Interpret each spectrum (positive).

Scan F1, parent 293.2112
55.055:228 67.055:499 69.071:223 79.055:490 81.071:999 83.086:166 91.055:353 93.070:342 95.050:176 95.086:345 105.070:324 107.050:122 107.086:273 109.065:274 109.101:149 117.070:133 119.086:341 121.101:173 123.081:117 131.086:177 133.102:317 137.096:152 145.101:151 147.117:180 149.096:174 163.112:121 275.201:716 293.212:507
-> Ion formula C18H29O3+; adduct and structure open. Class: Fatty Acyls. Collision energy 27.5.
Peak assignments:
- 293.212: C18H29O3+ precursor
- 275.201: C18H27O2+
- 163.112: C11H15O+
- 149.096: C10H13O+
- 147.117: C11H15+
- 145.101: C11H13+
- 137.096: C9H13O+
- 133.102: C10H13+
- 131.086: C10H11+
- 123.081: C8H11O+
- 121.101: C9H13+
- 119.086: C9H11+
- 117.070: C9H9+
- 109.101: C8H13+
- 109.065: C7H9O+
- 107.086: C8H11+
- 107.050: C7H7O+
- 105.070: C8H9+
- 95.086: C7H11+
- 95.050: C6H7O+
- 93.070: C7H9+
- 91.055: C7H7+
- 83.086: C6H11+
- 81.071: C6H9+
- 79.055: C6H7+
- 69.071: C5H9+
- 67.055: C5H7+
- 55.055: C4H7+

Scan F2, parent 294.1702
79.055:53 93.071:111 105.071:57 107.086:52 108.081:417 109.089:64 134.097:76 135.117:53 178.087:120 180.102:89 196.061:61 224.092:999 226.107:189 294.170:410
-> Ion formula C16H24NO4+; adduct and structure open. Collision energy 27.5.
Peak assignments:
- 294.170: C16H24NO4+ precursor
- 226.107: C11H16NO4+
- 224.092: C11H14NO4+
- 196.061: C9H10NO4+
- 180.102: C10H14NO2+
- 178.087: C10H12NO2+
- 135.117: C10H15+
- 134.097: C9H12N+
- 108.081: C7H10N+
- 107.086: C8H11+
- 105.071: C8H9+
- 93.071: C7H9+
- 79.055: C6H7+

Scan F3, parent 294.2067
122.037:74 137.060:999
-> Ion formula C17H28NO3+; adduct and structure open. Class: Phenols. Collision energy 27.5.
Peak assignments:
- 137.060: C8H9O2+

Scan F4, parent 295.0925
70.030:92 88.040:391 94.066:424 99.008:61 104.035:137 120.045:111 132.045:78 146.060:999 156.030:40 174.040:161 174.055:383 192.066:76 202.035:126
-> Ion C13H15N2O6+, likely [M+H]+ of C13H14N2O6; structure open. Collision energy 27.5.
Peak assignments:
- 202.035: C7H8NO6+
- 192.066: C10H10NO3+
- 174.055: C10H8NO2+
- 174.040: C6H8NO5+
- 156.030: C6H6NO4+
- 146.060: C9H8NO+
- 132.045: C8H6NO+
- 120.045: C7H6NO+
- 104.035: C3H6NO3+
- 99.008: C4H3O3+
- 94.066: C6H8N+
- 88.040: C3H6NO2+
- 70.030: C3H4NO+
Structure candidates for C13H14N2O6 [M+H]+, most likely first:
- Nc1ccccc1C(=O)CC(NC(=O)CC(=O)O)C(=O)O (in silico) 0.16
- CC(=O)C(=O)OOC(=O)C(N)CC(=O)c1ccccc1N 0.10
- something else 0.74

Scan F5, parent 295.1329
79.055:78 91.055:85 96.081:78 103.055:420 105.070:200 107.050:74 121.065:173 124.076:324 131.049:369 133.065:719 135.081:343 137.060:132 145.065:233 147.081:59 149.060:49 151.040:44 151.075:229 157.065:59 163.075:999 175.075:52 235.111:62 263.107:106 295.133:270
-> Ion formula C19H19O3+; adduct and structure open. Collision energy 27.5.
Peak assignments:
- 295.133: C19H19O3+ precursor
- 263.107: C18H15O2+
- 235.111: C17H15O+
- 175.075: C11H11O2+
- 163.075: C10H11O2+
- 157.065: C11H9O+
- 151.075: C9H11O2+
- 151.040: C8H7O3+
- 149.060: C9H9O2+
- 147.081: C10H11O+
- 145.065: C10H9O+
- 137.060: C8H9O2+
- 135.081: C9H11O+
- 133.065: C9H9O+
- 131.049: C9H7O+
- 121.065: C8H9O+
- 107.050: C7H7O+
- 105.070: C8H9+
- 103.055: C8H7+
- 91.055: C7H7+
- 79.055: C6H7+

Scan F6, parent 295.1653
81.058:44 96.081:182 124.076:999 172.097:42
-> Ion formula C15H23N2O4+; adduct and structure open. Collision energy 27.5.
Peak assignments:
- 172.097: C8H14NO3+
- 124.076: C7H10NO+
- 96.081: C6H10N+

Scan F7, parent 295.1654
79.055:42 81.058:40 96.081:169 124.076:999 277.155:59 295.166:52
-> Ion formula C15H23N2O4+; adduct and structure open. Collision energy 27.5.
Peak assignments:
- 295.166: C15H23N2O4+ precursor
- 277.155: C15H21N2O3+
- 124.076: C7H10NO+
- 96.081: C6H10N+
- 79.055: C6H7+

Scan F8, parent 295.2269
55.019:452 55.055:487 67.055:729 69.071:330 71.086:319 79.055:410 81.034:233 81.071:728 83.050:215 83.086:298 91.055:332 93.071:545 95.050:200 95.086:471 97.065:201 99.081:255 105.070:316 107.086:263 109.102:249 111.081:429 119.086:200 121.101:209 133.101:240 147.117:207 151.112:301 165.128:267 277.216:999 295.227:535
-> Ion formula C18H31O3+; adduct and structure open. Collision energy 27.5.
Peak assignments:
- 295.227: C18H31O3+ precursor
- 277.216: C18H29O2+
- 165.128: C11H17O+
- 151.112: C10H15O+
- 147.117: C11H15+
- 133.101: C10H13+
- 121.101: C9H13+
- 119.086: C9H11+
- 111.081: C7H11O+
- 109.102: C8H13+
- 107.086: C8H11+
- 105.070: C8H9+
- 99.081: C6H11O+
- 97.065: C6H9O+
- 95.086: C7H11+
- 95.050: C6H7O+
- 93.071: C7H9+
- 91.055: C7H7+
- 83.086: C6H11+
- 83.050: C5H7O+
- 81.071: C6H9+
- 81.034: C5H5O+
- 79.055: C6H7+
- 71.086: C5H11+
- 69.071: C5H9+
- 67.055: C5H7+
- 55.055: C4H7+
- 55.019: C3H3O+

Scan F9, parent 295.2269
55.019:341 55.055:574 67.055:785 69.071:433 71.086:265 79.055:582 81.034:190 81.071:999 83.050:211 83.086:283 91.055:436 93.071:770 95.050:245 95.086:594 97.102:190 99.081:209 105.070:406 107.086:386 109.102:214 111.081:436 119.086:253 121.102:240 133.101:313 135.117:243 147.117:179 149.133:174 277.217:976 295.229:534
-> FA 18:3;O, C18H30O3, [M+H]+ (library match). Belongs to fatty acid. Collision energy 27.5.
Peak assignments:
- 295.229: C18H31O3+ precursor
- 277.217: C18H29O2+
- 149.133: C11H17+
- 147.117: C11H15+
- 135.117: C10H15+
- 133.101: C10H13+
- 121.102: C9H13+
- 119.086: C9H11+
- 109.102: C8H13+
- 107.086: C8H11+
- 105.070: C8H9+
- 99.081: C6H11O+
- 97.102: C7H13+
- 95.086: C7H11+
- 95.050: C6H7O+
- 93.071: C7H9+
- 91.055: C7H7+
- 83.086: C6H11+
- 83.050: C5H7O+
- 81.071: C6H9+
- 81.034: C5H5O+
- 79.055: C6H7+
- 71.086: C5H11+
- 69.071: C5H9+
- 67.055: C5H7+
- 55.055: C4H7+

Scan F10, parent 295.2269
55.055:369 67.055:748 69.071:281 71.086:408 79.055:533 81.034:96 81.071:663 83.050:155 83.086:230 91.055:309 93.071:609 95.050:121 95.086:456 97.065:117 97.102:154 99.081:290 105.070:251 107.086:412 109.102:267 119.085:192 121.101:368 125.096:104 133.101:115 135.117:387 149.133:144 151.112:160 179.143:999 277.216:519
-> Ion C18H31O3+, likely [M+H]+ of C18H30O3; structure open. Collision energy 27.5.
Peak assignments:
- 277.216: C18H29O2+
- 179.143: C12H19O+
- 151.112: C10H15O+
- 149.133: C11H17+
- 135.117: C10H15+
- 133.101: C10H13+
- 125.096: C8H13O+
- 121.101: C9H13+
- 119.085: C9H11+
- 109.102: C8H13+
- 107.086: C8H11+
- 105.070: C8H9+
- 99.081: C6H11O+
- 97.102: C7H13+
- 97.065: C6H9O+
- 95.086: C7H11+
- 95.050: C6H7O+
- 93.071: C7H9+
- 91.055: C7H7+
- 83.086: C6H11+
- 83.050: C5H7O+
- 81.071: C6H9+
- 81.034: C5H5O+
- 79.055: C6H7+
- 71.086: C5H11+
- 69.071: C5H9+
- 67.055: C5H7+
- 55.055: C4H7+

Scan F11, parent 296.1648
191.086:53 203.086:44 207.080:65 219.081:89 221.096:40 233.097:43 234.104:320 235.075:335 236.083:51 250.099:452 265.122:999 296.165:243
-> Ion formula C19H22NO2+; adduct and structure open. Class: Aporphines. Collision energy 27.5.
Peak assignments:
- 296.165: C19H22NO2+ precursor
- 265.122: C18H17O2+
- 250.099: C17H14O2+•
- 234.104: C17H14O+•
- 233.097: C17H13O+
- 221.096: C16H13O+
- 219.081: C16H11O+
- 207.080: C15H11O+
- 203.086: C16H11+
- 191.086: C15H11+

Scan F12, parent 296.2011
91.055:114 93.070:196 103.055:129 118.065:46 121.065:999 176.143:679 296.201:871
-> Ion formula C20H26NO+; adduct and structure open. Collision energy 27.5.
Peak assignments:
- 296.201: C20H26NO+ precursor
- 176.143: C12H18N+
- 121.065: C8H9O+
- 118.065: C8H8N+
- 103.055: C8H7+
- 93.070: C7H9+
- 91.055: C7H7+

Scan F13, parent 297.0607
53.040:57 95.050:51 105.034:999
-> Best formula C13H12O8 as [M+H]+; not identified further. Collision energy 27.5.
Peak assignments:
- 105.034: C7H5O+
- 95.050: C6H7O+
- 53.040: C4H5+

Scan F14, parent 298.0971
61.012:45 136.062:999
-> 5'-methylthioadenosine, C11H15N5O3S, [M+H]+, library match (level 2). SMILES CSCC1OC(n2cnc3c(N)ncnc32)C(O)C1O. Compound class: 5-deoxyribonucleosides. Collision energy 27.5.
Peak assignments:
- 136.062: C5H6N5+ protonated adenine
- 61.012: C2H5S+

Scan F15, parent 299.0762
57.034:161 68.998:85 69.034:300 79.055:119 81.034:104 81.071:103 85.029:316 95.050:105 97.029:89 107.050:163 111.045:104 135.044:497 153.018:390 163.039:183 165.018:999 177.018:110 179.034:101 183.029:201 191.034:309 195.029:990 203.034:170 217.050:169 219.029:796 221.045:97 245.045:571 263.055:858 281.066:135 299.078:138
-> Ion formula C13H15O8+; adduct and structure open. Collision energy 27.5.
Peak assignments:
- 299.078: C13H15O8+ precursor
- 281.066: C13H13O7+
- 263.055: C13H11O6+
- 245.045: C13H9O5+
- 221.045: C11H9O5+
- 219.029: C11H7O5+
- 217.050: C12H9O4+
- 203.034: C11H7O4+
- 195.029: C9H7O5+
- 191.034: C10H7O4+
- 183.029: C8H7O5+
- 179.034: C9H7O4+
- 177.018: C9H5O4+
- 165.018: C8H5O4+
- 163.039: C9H7O3+
- 153.018: C7H5O4+
- 135.044: C8H7O2+
- 111.045: C6H7O2+
- 107.050: C7H7O+
- 97.029: C5H5O2+
- 95.050: C6H7O+
- 85.029: C4H5O2+
- 81.071: C6H9+
- 81.034: C5H5O+
- 79.055: C6H7+
- 69.034: C4H5O+
- 68.998: C3HO2+
- 57.034: C3H5O+

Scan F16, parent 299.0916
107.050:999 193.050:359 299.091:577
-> Ion C17H15O5+, likely [M+H]+ of C17H14O5; structure open. Class: Benzopyrans. Collision energy 27.5.
Peak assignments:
- 299.091: C17H15O5+ precursor
- 193.050: C10H9O4+
- 107.050: C7H7O+

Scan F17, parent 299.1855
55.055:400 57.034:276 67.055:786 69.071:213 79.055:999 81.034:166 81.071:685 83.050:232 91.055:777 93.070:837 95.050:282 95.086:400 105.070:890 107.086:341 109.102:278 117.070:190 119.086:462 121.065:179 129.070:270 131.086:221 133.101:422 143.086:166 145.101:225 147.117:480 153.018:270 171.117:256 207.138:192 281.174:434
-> Ion formula C16H27O5+; adduct and structure open. Collision energy 27.5.
Peak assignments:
- 207.138: C13H19O2+
- 171.117: C13H15+
- 153.018: C7H5O4+
- 147.117: C11H15+
- 145.101: C11H13+
- 143.086: C11H11+
- 133.101: C10H13+
- 131.086: C10H11+
- 129.070: C10H9+
- 121.065: C8H9O+
- 119.086: C9H11+
- 117.070: C9H9+
- 109.102: C8H13+
- 107.086: C8H11+
- 105.070: C8H9+
- 95.086: C7H11+
- 95.050: C6H7O+
- 93.070: C7H9+
- 91.055: C7H7+
- 83.050: C5H7O+
- 81.071: C6H9+
- 81.034: C5H5O+
- 79.055: C6H7+
- 69.071: C5H9+
- 67.055: C5H7+
- 57.034: C3H5O+
- 55.055: C4H7+

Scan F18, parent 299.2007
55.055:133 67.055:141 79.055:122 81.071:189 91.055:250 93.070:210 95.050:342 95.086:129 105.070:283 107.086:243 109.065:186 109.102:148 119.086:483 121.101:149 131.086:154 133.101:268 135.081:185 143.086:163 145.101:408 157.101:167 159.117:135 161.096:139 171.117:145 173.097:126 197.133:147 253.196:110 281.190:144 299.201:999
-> Ion formula C20H27O2+; adduct and structure open. Collision energy 27.5.
Peak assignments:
- 299.201: C20H27O2+ precursor
- 281.190: C20H25O+
- 253.196: C19H25+
- 197.133: C15H17+
- 173.097: C12H13O+
- 171.117: C13H15+
- 161.096: C11H13O+
- 159.117: C12H15+
- 157.101: C12H13+
- 145.101: C11H13+
- 143.086: C11H11+
- 135.081: C9H11O+
- 133.101: C10H13+
- 131.086: C10H11+
- 121.101: C9H13+
- 119.086: C9H11+
- 109.102: C8H13+
- 109.065: C7H9O+
- 107.086: C8H11+
- 105.070: C8H9+
- 95.086: C7H11+
- 95.050: C6H7O+
- 93.070: C7H9+
- 91.055: C7H7+
- 81.071: C6H9+
- 79.055: C6H7+
- 67.055: C5H7+
- 55.055: C4H7+

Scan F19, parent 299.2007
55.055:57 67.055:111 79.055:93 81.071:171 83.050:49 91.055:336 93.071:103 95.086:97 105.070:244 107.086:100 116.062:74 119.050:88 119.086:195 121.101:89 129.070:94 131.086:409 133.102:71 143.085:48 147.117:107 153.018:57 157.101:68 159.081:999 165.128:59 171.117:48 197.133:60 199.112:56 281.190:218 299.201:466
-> Ion formula C20H27O2+; adduct and structure open. Collision energy 27.5.
Peak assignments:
- 299.201: C20H27O2+ precursor
- 281.190: C20H25O+
- 199.112: C14H15O+
- 197.133: C15H17+
- 171.117: C13H15+
- 165.128: C11H17O+
- 159.081: C11H11O+
- 157.101: C12H13+
- 147.117: C11H15+
- 143.085: C11H11+
- 133.102: C10H13+
- 131.086: C10H11+
- 129.070: C10H9+
- 121.101: C9H13+
- 119.086: C9H11+
- 119.050: C8H7O+
- 107.086: C8H11+
- 105.070: C8H9+
- 95.086: C7H11+
- 93.071: C7H9+
- 91.055: C7H7+
- 83.050: C5H7O+
- 81.071: C6H9+
- 79.055: C6H7+
- 67.055: C5H7+
- 55.055: C4H7+

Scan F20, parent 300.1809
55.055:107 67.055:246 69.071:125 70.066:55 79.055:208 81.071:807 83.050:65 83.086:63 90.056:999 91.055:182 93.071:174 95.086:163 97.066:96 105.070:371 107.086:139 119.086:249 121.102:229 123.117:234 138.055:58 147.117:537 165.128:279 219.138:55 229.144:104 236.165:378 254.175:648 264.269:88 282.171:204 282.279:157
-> Ion formula C15H26NO5+; adduct and structure open. Collision energy 27.5.
Peak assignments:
- 282.171: C15H24NO4+
- 254.175: C14H24NO3+
- 236.165: C14H22NO2+
- 229.144: C12H21O4+
- 219.138: C14H19O2+
- 165.128: C11H17O+
- 147.117: C11H15+
- 138.055: C7H8NO2+
- 123.117: C9H15+
- 121.102: C9H13+
- 119.086: C9H11+
- 107.086: C8H11+
- 105.070: C8H9+
- 97.066: C6H9O+
- 95.086: C7H11+
- 93.071: C7H9+
- 91.055: C7H7+
- 90.056: C3H8NO2+
- 83.086: C6H11+
- 83.050: C5H7O+
- 81.071: C6H9+
- 79.055: C6H7+
- 70.066: C4H8N+
- 69.071: C5H9+
- 67.055: C5H7+
- 55.055: C4H7+

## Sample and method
Study organism: Saraca dives
Instrument: Q Exactive
Project: Reference metabolome of Saraca dives, several tissues, redundant spectra removed
